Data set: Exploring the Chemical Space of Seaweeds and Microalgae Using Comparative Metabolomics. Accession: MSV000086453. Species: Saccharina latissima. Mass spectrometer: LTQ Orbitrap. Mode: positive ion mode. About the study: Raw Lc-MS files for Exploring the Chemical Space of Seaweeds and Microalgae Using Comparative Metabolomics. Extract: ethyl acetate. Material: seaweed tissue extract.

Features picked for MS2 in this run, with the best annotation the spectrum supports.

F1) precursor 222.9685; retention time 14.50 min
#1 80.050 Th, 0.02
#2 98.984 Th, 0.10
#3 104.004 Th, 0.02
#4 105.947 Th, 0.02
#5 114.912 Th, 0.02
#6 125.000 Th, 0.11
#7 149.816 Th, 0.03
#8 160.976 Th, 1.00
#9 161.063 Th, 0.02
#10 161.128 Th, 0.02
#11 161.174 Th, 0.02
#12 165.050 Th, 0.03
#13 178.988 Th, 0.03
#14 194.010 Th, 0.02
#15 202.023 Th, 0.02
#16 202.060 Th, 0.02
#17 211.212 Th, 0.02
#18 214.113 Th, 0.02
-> The ion is C4H10Cl2O4P+. Possibly formed in the source.

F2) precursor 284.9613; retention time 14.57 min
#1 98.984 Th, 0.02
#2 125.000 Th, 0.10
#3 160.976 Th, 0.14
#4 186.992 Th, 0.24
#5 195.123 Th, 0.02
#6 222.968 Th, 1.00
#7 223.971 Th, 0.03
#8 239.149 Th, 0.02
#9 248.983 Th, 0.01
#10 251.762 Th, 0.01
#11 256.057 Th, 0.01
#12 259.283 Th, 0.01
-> C6H12Cl3O4P, seen as [M+H]+. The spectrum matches Tris(2-chloroethyl) phosphate, O=P(OCCCl)(OCCCl)OCCCl (MSI level 2).

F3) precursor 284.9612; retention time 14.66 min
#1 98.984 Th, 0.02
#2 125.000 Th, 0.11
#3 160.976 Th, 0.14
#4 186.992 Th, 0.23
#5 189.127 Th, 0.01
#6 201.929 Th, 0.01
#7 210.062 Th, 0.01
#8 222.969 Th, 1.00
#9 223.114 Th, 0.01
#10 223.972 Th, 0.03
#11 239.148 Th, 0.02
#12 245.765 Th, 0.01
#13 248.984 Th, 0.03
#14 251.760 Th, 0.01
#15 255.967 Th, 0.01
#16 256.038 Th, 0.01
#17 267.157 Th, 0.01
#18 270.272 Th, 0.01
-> C6H12Cl3O4P, seen as [M+H]+. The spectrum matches Tris(2-chloroethyl) phosphate, O(CCCl)P(=O)(OCCCl)OCCCl (MSI level 2).
Peak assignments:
- m/z 248.984 C6H12Cl2O4P+

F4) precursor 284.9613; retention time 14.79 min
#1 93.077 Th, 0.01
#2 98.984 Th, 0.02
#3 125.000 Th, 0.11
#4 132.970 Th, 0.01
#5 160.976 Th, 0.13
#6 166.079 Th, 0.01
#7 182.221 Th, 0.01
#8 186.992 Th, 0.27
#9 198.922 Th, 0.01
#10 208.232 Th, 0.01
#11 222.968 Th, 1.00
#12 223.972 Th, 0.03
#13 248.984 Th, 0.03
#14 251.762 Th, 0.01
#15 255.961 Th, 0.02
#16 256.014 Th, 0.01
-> Neutral formula C6H12Cl3O4P ([M+H]+); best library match Tris(2-chloroethyl) phosphate, SMILES O(CCCl)P(=O)(OCCCl)OCCCl.
Peak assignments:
- m/z 248.984 C6H12Cl2O4P+

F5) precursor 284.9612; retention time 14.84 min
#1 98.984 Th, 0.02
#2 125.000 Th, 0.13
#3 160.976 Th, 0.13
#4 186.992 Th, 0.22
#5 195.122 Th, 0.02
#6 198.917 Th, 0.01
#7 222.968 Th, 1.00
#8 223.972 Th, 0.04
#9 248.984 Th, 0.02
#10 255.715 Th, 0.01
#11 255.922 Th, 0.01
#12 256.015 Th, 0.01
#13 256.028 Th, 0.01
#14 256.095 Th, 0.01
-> Neutral formula C6H12Cl3O4P ([M+H]+); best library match Tris(2-chloroethyl) phosphate, SMILES O=P(OCCCl)(OCCCl)OCCCl.
Peak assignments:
- m/z 248.984 C6H12Cl2O4P+

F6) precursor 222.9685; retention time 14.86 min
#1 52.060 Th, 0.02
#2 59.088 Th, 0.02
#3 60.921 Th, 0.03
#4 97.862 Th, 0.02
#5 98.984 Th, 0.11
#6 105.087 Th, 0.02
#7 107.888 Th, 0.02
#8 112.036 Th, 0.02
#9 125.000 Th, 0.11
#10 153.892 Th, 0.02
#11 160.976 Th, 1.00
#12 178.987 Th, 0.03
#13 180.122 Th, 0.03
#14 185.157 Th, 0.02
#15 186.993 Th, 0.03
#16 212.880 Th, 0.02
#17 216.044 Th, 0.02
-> The ion is C4H10Cl2O4P+. Possibly formed in the source.

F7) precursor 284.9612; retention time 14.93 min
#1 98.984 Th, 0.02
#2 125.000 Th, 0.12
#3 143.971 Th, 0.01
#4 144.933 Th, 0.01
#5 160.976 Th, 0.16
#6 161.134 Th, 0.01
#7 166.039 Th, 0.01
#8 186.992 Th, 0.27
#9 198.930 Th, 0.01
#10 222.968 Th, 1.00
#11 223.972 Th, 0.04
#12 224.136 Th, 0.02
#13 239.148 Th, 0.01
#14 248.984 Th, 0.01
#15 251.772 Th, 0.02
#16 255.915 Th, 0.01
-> Neutral formula C6H12Cl3O4P ([M+H]+); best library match Tris(2-chloroethyl) phosphate, SMILES O=P(OCCCl)(OCCCl)OCCCl.
Peak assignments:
- m/z 248.984 C6H12Cl2O4P+

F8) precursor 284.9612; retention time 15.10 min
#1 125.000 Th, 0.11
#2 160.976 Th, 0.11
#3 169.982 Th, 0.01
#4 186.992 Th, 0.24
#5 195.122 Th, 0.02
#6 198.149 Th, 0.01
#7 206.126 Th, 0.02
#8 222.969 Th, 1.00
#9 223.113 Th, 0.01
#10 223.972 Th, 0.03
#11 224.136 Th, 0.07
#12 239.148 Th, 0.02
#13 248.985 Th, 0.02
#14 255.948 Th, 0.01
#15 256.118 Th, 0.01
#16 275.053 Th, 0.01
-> [M+H]+, C6H12Cl3O4P, O=P(OCCCl)(OCCCl)OCCCl, Tris(2-chloroethyl) phosphate [level 2].
Peak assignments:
- m/z 248.985 C6H12Cl2O4P+

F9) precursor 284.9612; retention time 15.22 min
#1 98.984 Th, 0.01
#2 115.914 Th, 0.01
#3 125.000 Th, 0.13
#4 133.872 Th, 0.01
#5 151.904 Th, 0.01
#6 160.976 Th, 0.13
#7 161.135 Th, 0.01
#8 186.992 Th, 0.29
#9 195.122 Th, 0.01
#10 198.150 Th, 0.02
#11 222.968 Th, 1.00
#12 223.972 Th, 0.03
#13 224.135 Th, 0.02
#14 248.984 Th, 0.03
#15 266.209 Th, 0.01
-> Tris(2-chloroethyl) phosphate, C6H12Cl3O4P, [M+H]+, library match (level 2). SMILES O=P(OCCCl)(OCCCl)OCCCl.
Peak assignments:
- m/z 248.984 C6H12Cl2O4P+

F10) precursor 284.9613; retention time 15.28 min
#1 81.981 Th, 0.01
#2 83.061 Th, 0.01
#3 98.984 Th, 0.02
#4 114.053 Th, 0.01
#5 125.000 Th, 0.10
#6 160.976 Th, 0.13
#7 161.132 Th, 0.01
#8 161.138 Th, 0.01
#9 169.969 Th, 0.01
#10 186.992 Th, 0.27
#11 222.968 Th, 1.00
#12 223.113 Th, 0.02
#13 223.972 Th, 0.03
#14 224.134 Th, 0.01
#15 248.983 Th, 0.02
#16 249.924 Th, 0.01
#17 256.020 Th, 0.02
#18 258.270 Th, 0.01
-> Putatively Tris(2-chloroethyl) phosphate (C6H12Cl3O4P, [M+H]+): O=P(OCCCl)(OCCCl)OCCCl

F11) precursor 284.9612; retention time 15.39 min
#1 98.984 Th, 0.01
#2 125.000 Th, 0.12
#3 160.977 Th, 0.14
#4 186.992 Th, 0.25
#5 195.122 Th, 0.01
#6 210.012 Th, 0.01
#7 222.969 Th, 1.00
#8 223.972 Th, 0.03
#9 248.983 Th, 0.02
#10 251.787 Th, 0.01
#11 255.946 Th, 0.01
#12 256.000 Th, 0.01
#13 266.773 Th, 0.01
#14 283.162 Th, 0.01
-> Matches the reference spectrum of Tris(2-chloroethyl) phosphate. Formula C6H12Cl3O4P, ion [M+H]+, structure O=P(OCCCl)(OCCCl)OCCCl.

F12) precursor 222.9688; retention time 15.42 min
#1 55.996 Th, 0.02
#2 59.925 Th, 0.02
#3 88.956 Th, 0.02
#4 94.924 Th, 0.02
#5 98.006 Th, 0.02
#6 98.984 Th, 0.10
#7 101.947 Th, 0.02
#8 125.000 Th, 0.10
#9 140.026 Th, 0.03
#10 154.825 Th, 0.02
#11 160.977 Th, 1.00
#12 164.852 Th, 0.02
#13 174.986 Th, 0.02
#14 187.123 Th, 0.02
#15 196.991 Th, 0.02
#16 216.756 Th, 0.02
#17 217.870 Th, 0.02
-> The ion is C4H10Cl2O4P+. Possibly formed in the source.

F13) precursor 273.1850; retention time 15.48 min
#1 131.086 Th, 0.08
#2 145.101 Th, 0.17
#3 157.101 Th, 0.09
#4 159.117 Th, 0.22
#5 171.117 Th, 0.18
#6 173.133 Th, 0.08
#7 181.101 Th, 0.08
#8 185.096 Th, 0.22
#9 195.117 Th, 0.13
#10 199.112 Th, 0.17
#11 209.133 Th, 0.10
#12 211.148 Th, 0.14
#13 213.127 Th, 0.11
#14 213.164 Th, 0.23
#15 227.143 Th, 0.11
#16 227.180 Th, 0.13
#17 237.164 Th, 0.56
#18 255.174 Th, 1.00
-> The ion is C18H25O2+.
Peak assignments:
- m/z 255.174 C18H23O+
- m/z 237.164 C18H21+
- m/z 227.180 C17H23+
- m/z 227.143 C16H19O+
- m/z 213.164 C16H21+
- m/z 213.127 C15H17O+
- m/z 211.148 C16H19+
- m/z 209.133 C16H17+
- m/z 199.112 C14H15O+
- m/z 195.117 C15H15+
- m/z 185.096 C13H13O+
- m/z 173.133 C13H17+
- m/z 171.117 C13H15+
- m/z 159.117 C12H15+
- m/z 157.101 C12H13+
- m/z 145.101 C11H13+
- m/z 131.086 C10H11+

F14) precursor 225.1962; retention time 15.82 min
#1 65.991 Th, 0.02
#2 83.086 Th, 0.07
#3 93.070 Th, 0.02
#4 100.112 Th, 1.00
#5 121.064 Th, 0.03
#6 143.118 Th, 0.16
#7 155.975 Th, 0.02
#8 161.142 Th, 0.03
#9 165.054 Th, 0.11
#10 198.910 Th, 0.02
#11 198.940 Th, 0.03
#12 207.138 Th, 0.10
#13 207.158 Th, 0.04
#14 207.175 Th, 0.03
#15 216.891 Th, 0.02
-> Dicyclohexylurea, O=C(NC1CCCCC1)NC1CCCCC1; C13H24N2O, [M+H]+. No standard was run. Likely class: Organic carbonic acids and derivatives.
Possible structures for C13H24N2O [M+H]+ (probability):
- Dicyclohexylurea, O=C(NC1CCCCC1)NC1CCCCC1, p=0.95
- other, p=0.05
Peak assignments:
- m/z 143.118 C7H15N2O+ (*NC(=O)NC1CCCCC1)
- m/z 100.112 C6H14N+ (*NC1CCCCC1)
- m/z 83.086 C6H11+ (*C1CCCCC1)

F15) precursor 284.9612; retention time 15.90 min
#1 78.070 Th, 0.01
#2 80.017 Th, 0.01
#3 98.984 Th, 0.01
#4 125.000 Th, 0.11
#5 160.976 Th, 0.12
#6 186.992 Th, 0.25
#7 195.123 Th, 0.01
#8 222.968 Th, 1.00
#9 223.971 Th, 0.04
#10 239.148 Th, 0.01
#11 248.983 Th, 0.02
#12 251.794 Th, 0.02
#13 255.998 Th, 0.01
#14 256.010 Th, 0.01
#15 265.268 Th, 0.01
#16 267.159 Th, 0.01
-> [M+H]+, C6H12Cl3O4P, O=P(OCCCl)(OCCCl)OCCCl, Tris(2-chloroethyl) phosphate [level 2].
Peak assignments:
- m/z 248.983 C6H12Cl2O4P+

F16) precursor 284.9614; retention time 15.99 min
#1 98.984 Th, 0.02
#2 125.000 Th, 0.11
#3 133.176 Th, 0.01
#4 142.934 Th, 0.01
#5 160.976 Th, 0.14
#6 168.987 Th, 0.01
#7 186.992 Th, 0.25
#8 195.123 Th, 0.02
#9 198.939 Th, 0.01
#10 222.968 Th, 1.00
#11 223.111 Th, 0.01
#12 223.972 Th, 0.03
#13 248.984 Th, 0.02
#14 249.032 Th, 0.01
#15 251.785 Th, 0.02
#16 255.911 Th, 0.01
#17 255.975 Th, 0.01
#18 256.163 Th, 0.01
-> Tris(2-chloroethyl) phosphate, C6H12Cl3O4P, [M+H]+, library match (level 2). SMILES O=P(OCCCl)(OCCCl)OCCCl.
Peak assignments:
- m/z 248.984 C6H12Cl2O4P+

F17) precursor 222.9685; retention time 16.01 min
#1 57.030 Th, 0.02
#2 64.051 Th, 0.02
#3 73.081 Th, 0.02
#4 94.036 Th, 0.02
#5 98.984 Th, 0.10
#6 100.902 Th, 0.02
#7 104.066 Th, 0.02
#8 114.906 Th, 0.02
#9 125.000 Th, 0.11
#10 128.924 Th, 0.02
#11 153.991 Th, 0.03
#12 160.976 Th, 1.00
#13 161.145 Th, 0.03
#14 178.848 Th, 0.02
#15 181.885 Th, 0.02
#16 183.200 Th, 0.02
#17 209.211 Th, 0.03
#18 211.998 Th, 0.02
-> The ion is C4H10Cl2O4P+. Possibly formed in the source.

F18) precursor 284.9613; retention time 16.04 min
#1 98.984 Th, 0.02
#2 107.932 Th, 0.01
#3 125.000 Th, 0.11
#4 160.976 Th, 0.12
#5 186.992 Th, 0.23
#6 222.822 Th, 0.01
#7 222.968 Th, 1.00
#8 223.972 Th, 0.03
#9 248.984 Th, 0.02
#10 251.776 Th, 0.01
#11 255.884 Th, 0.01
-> [M+H]+, C6H12Cl3O4P, O=P(OCCCl)(OCCCl)OCCCl, Tris(2-chloroethyl) phosphate [level 2].
Peak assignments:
- m/z 248.984 C6H12Cl2O4P+

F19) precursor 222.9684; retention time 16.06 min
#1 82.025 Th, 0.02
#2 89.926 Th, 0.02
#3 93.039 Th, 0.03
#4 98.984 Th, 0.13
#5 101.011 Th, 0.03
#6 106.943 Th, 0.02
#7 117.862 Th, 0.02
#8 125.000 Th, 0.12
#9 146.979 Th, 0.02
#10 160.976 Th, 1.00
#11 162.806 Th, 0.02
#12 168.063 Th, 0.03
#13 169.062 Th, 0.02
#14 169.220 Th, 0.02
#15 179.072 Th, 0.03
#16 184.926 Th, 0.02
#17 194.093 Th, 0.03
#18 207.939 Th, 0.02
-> The ion is C4H10Cl2O4P+. Possibly formed in the source.

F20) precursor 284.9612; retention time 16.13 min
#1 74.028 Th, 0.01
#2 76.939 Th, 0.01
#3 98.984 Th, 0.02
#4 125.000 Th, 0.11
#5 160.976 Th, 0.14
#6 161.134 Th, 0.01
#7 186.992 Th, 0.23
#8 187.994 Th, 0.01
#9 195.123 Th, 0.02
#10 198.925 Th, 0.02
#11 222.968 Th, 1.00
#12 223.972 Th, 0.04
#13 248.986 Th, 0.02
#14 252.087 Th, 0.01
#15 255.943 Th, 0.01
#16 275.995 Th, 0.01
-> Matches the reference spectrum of Tris(2-chloroethyl) phosphate. Formula C6H12Cl3O4P, ion [M+H]+, structure O=P(OCCCl)(OCCCl)OCCCl.

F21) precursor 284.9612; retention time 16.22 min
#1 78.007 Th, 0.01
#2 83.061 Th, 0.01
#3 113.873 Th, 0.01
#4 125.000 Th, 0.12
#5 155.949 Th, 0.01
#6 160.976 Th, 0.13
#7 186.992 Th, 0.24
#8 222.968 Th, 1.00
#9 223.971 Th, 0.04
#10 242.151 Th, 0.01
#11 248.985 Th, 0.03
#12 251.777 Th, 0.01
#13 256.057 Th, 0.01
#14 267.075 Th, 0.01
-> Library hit: Tris(2-chloroethyl) phosphate; C6H12Cl3O4P; [M+H]+; O=P(OCCCl)(OCCCl)OCCCl.
Peak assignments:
- m/z 248.985 C6H12Cl2O4P+

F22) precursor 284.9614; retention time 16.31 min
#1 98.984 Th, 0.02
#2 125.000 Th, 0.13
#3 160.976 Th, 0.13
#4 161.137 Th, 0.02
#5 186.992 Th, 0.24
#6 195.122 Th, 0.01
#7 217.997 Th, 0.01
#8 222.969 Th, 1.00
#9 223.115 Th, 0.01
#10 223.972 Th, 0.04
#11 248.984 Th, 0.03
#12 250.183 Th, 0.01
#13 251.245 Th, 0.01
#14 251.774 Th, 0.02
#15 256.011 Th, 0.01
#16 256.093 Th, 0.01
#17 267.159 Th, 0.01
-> Putatively Tris(2-chloroethyl) phosphate (C6H12Cl3O4P, [M+H]+): O=P(OCCCl)(OCCCl)OCCCl.
Peak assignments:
- m/z 248.984 C6H12Cl2O4P+

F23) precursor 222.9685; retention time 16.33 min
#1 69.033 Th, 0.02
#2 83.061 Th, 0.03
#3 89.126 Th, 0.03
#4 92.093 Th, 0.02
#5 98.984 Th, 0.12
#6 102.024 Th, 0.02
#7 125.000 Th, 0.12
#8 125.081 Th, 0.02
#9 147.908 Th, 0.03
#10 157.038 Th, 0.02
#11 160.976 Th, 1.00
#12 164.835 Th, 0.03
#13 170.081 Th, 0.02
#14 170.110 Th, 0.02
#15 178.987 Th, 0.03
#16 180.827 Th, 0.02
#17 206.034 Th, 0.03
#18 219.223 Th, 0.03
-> The ion is C4H10Cl2O4P+. Possibly formed in the source.

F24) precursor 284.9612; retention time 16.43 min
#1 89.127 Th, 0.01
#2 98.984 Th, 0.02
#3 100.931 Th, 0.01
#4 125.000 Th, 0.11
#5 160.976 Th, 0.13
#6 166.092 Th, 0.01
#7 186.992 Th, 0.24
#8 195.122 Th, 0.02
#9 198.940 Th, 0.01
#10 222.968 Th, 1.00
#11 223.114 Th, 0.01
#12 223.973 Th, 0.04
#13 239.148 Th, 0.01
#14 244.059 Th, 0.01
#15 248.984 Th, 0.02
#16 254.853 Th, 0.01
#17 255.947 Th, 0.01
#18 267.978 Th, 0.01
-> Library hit: Tris(2-chloroethyl) phosphate; C6H12Cl3O4P; [M+H]+; O=P(OCCCl)(OCCCl)OCCCl.
Peak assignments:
- m/z 248.984 C6H12Cl2O4P+

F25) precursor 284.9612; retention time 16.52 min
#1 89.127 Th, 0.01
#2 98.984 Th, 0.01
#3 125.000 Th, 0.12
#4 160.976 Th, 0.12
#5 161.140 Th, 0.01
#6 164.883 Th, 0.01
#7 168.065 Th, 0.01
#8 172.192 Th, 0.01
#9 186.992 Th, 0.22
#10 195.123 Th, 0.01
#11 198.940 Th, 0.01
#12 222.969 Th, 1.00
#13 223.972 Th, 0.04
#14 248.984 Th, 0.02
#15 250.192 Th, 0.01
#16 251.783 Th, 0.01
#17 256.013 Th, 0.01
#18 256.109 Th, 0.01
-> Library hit: Tris(2-chloroethyl) phosphate; C6H12Cl3O4P; [M+H]+; O=P(OCCCl)(OCCCl)OCCCl.
Peak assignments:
- m/z 248.984 C6H12Cl2O4P+

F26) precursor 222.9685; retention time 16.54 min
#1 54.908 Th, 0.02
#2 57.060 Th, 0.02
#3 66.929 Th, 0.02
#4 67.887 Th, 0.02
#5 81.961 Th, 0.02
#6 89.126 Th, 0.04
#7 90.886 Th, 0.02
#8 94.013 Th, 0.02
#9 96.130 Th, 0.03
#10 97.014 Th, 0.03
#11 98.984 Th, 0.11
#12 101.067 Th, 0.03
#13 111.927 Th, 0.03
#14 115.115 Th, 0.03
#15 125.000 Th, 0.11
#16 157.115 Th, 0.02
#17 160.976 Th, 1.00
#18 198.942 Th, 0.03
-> The ion is C4H10Cl2O4P+. Possibly formed in the source.

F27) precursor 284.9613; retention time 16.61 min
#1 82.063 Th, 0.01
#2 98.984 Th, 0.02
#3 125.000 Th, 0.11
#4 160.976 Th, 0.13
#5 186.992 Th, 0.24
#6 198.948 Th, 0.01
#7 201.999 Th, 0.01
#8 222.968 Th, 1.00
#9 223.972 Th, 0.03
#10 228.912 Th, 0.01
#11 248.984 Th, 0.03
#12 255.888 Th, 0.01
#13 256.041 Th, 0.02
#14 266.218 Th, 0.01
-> Level 2: Tris(2-chloroethyl) phosphate | C6H12Cl3O4P | [M+H]+ | O=P(OCCCl)(OCCCl)OCCCl.
Peak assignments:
- m/z 248.984 C6H12Cl2O4P+

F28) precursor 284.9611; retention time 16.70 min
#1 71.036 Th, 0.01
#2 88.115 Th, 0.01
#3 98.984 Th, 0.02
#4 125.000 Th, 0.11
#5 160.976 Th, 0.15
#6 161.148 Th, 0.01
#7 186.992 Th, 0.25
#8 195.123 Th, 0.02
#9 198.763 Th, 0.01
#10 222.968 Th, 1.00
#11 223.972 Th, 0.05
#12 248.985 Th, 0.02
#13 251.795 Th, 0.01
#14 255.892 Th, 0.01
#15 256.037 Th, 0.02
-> Putatively Tris(2-chloroethyl) phosphate (C6H12Cl3O4P, [M+H]+): O=P(OCCCl)(OCCCl)OCCCl.
Peak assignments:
- m/z 248.985 C6H12Cl2O4P+

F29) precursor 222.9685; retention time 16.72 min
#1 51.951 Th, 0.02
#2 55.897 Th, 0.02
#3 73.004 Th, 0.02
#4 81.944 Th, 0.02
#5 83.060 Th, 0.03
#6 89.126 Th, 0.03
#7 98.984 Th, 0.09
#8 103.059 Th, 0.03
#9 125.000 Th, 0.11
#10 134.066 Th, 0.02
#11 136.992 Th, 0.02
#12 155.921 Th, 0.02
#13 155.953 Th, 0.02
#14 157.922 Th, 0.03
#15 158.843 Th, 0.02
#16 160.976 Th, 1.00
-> The ion is C4H10Cl2O4P+. Possibly formed in the source.
